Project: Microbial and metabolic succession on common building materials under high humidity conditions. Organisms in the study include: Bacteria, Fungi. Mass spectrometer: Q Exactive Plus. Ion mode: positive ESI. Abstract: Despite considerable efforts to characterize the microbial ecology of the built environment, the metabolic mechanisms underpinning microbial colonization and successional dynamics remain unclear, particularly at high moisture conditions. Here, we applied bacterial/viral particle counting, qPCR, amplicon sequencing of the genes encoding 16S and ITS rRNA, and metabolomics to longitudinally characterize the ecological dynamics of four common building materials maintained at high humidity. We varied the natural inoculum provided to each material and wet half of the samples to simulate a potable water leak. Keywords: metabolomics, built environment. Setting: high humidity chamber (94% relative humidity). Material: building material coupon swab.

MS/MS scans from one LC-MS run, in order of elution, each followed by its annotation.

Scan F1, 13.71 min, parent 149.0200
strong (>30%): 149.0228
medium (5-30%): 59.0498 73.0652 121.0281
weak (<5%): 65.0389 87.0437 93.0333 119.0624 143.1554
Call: Ion formula C8H5O3+; adduct and structure open.
Peak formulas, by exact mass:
  149.0228 C8H5O3+ precursor
  121.0281 C7H5O2+
  93.0333 C6H5O+
  65.0389 C5H5+

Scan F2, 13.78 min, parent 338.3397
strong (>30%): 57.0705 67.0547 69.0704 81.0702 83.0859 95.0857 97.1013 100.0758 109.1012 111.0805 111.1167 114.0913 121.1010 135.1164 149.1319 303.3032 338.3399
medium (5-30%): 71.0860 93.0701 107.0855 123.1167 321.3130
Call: FA 22:1 amide, C22H43NO, [M+H]+ (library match).
Peak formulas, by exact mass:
  338.3399 C22H44NO+ precursor
  321.3130 C22H41O+
  303.3032 C22H39+
  149.1319 C11H17+
  135.1164 C10H15+
  123.1167 C9H15+
  121.1010 C9H13+
  114.0913 C6H12NO+
  111.1167 C8H15+
  111.0805 C7H11O+
  109.1012 C8H13+
  107.0855 C8H11+
  100.0758 C5H10NO+
  97.1013 C7H13+
  95.0857 C7H11+
  93.0701 C7H9+
  83.0859 C6H11+
  81.0702 C6H9+
  71.0860 C5H11+
  69.0704 C5H9+
  67.0547 C5H7+
  57.0705 C4H9+

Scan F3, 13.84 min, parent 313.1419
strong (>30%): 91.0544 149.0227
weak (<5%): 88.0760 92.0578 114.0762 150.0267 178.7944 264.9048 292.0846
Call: [M+H]+ of C19H20O4: Benzyl butyl phthalate, CCCCOC(=O)c1ccccc1C(=O)OCc1ccccc1, or an isomer much like it. Likely class: Benzene and substituted derivatives.
Peak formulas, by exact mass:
  149.0227 C8H5O3+
  91.0544 C7H7+
Possible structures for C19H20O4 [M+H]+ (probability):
  Benzyl butyl phthalate, CCCCOC(=O)c1ccccc1C(=O)OCc1ccccc1 (0.48)
  other (0.52)
